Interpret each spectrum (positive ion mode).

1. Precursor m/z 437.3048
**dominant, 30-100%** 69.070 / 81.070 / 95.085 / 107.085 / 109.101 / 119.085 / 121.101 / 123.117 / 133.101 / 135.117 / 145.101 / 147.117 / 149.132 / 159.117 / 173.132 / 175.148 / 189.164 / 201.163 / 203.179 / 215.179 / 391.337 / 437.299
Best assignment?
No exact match. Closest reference: enoxolone, CC1(C(=O)O)CCC2(C)CCC3(C)C(=CC(=O)C4C5(C)CCC(O)C(C)(C)C5CCC43C)C2C1 ([M+H-H2O]+ 453.3363), shifted by -16.0313 (-CH4). Ion formula C29H41O3+. The formula is firmer than the structure. tR 6.4 min.
Peak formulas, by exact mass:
m/z 201.163 C15H21+
m/z 189.164 C14H21+
m/z 175.148 C13H19+
m/z 149.132 C11H17+
m/z 119.085 C9H11+
m/z 109.101 C8H13+
m/z 107.085 C8H11+
m/z 95.085 C7H11+
m/z 81.070 C6H9+
m/z 69.070 C5H9+

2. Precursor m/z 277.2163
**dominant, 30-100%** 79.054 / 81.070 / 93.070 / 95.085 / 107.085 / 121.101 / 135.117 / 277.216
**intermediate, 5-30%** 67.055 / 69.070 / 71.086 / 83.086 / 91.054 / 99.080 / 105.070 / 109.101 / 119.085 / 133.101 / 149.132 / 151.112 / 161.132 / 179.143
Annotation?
The ion is C18H29O2+. tR 6.5 min.
Peak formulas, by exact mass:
m/z 277.216 precursor
m/z 179.143 C12H19O+ (C6H10O lost)
m/z 151.112 C10H15O+ (C8H14O lost)
m/z 149.132 C11H17+ (C7H12O2 lost)
m/z 119.085 C9H11+ (C9H18O2 lost)
m/z 109.101 C8H13+ (C10H16O2 lost)
m/z 107.085 C8H11+ (C10H18O2 lost)
m/z 105.070 C8H9+ (C10H20O2 lost)
m/z 99.080 C6H11O+ (C12H18O lost)
m/z 95.085 C7H11+ (C11H18O2 lost)
m/z 93.070 C7H9+ (C11H20O2 lost)
m/z 91.054 C7H7+ (C11H22O2 lost)
m/z 83.086 C6H11+ (C12H18O2 lost)
m/z 81.070 C6H9+ (C12H20O2 lost)
m/z 79.054 C6H7+ (C12H22O2 lost)
m/z 71.086 C5H11+
m/z 69.070 C5H9+
m/z 67.055 C5H7+

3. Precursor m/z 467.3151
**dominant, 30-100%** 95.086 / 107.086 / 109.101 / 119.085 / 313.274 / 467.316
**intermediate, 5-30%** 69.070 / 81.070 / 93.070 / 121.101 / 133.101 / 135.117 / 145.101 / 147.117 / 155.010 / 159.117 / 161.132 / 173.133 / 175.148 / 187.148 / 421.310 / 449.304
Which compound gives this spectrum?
Level 3: related to the [M+H-H2O]+ ion of enoxolone, CC1(C(=O)O)CCC2(C)CCC3(C)C(=CC(=O)C4C5(C)CCC(O)C(C)(C)C5CCC43C)C2C1, with +O -H2 (+13.9793 Da). Ion formula C30H43O4+. The link is tentative. tR 6.5 min.
Peak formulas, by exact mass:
m/z 467.316 precursor
m/z 449.304 C30H41O3+ (H2O lost)
m/z 421.310 C29H41O2+ (CH2O2 lost)
m/z 187.148 C14H19+
m/z 175.148 C13H19+
m/z 119.085 C9H11+
m/z 109.101 C8H13+
m/z 107.086 C8H11+
m/z 95.086 C7H11+
m/z 93.070 C7H9+
m/z 81.070 C6H9+
m/z 69.070 C5H9+

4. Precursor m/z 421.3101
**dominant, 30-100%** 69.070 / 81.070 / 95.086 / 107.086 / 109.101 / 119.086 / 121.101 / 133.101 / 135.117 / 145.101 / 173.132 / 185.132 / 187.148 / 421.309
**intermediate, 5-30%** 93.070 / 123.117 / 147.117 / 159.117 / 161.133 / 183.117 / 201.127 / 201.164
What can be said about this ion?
The ion is C29H41O2+. May be an in-source fragment of scan 3. tR 6.6 min.
Peak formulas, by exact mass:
m/z 421.309 precursor
m/z 201.164 C15H21+
m/z 201.127 C14H17O+
m/z 187.148 C14H19+
m/z 185.132 C14H17+
m/z 183.117 C14H15+
m/z 119.086 C9H11+
m/z 109.101 C8H13+
m/z 107.086 C8H11+
m/z 95.086 C7H11+
m/z 93.070 C7H9+
m/z 81.070 C6H9+
m/z 69.070 C5H9+

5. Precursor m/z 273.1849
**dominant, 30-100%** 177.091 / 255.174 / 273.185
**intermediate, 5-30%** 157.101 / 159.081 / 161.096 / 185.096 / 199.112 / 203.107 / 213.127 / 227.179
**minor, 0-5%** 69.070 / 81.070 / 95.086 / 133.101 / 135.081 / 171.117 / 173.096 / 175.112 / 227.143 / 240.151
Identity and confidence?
The ion is C18H25O2+. tR 6.7 min.
Ranked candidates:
CC1=CC2(O)CCC3C(C)(C)CCCC3(CO)C2=CC1=O as [M+H-H2O]+: 6%
Galaxolidone, CC1COC(=O)c2cc3c(cc21)C(C)(C)C(C)C3(C)C as [M+H]+: 4%
none of these: 90%
Peak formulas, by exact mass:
m/z 273.185 precursor
m/z 255.174 C18H23O+ (H2O lost)
m/z 227.179 C17H23+ (CH2O2 lost)
m/z 213.127 C15H17O+ (C3H8O lost)
m/z 203.107 C13H15O2+ (C5H10 lost)
m/z 199.112 C14H15O+ (C4H10O lost)
m/z 185.096 C13H13O+ (C5H12O lost)
m/z 177.091 C11H13O2+ (C7H12 lost)
m/z 161.096 C11H13O+ (C7H12O lost)
m/z 159.081 C11H11O+ (C7H14O lost)
m/z 157.101 C12H13+ (C6H12O2 lost)

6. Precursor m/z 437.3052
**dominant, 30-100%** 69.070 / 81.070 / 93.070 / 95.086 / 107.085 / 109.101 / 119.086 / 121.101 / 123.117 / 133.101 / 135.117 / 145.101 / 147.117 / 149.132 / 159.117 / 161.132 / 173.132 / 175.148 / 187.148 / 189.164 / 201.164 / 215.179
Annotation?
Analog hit: enoxolone | CC1(C(=O)O)CCC2(C)CCC3(C)C(=CC(=O)C4C5(C)CCC(O)C(C)(C)C5CCC43C)C2C1 | [M+H-H2O]+ | delta -16.0313 | -CH4. That gives C29H41O3+. Treat the relationship as a lead only. tR 6.7 min.
Peak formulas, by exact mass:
m/z 201.164 C15H21+
m/z 189.164 C14H21+
m/z 187.148 C14H19+
m/z 175.148 C13H19+
m/z 149.132 C11H17+
m/z 119.086 C9H11+
m/z 109.101 C8H13+
m/z 107.085 C8H11+
m/z 95.086 C7H11+
m/z 93.070 C7H9+
m/z 81.070 C6H9+
m/z 69.070 C5H9+

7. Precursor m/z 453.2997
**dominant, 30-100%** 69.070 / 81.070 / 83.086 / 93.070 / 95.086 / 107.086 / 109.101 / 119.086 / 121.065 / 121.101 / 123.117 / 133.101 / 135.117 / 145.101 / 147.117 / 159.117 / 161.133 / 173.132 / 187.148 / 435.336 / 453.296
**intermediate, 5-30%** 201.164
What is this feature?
Level 3: related to the [M+H]+ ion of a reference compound, CC1(C(=O)O)CCC2(C)CCC3(C)C(=C2C1)CC(=O)C1C2(C)CCC(=O)C(C)(C)C2CCC13C, with -CH4 (-16.0313 Da). That gives C29H40O4 ([M+H]+). The scaffold is a hypothesis. tR 6.7 min.
Peak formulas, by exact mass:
m/z 453.296 precursor
m/z 187.148 C14H19+
m/z 121.065 C8H9O+
m/z 119.086 C9H11+
m/z 109.101 C8H13+
m/z 107.086 C8H11+
m/z 95.086 C7H11+
m/z 93.070 C7H9+
m/z 81.070 C6H9+
m/z 69.070 C5H9+

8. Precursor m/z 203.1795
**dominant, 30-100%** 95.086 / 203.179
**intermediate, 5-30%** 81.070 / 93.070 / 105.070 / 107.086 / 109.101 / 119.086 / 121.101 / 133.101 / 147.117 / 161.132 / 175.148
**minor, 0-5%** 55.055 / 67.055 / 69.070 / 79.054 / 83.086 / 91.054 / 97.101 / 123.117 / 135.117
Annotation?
The ion is C15H23+. tR 6.8 min.
Peak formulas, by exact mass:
m/z 203.179 precursor
m/z 175.148 C13H19+ (C2H4 lost)
m/z 119.086 C9H11+ (C6H12 lost)
m/z 109.101 C8H13+ (C7H10 lost)
m/z 107.086 C8H11+ (C7H12 lost)
m/z 105.070 C8H9+ (C7H14 lost)
m/z 95.086 C7H11+ (C8H12 lost)
m/z 93.070 C7H9+ (C8H14 lost)
m/z 91.054 C7H7+ (C8H16 lost)
m/z 81.070 C6H9+ (C9H14 lost)
m/z 79.054 C6H7+ (C9H16 lost)
m/z 69.070 C5H9+ (C10H14 lost)
m/z 67.055 C5H7+ (C10H16 lost)

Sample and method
Source given for the study: environmental samples
MS platform: Q Exactive
Method: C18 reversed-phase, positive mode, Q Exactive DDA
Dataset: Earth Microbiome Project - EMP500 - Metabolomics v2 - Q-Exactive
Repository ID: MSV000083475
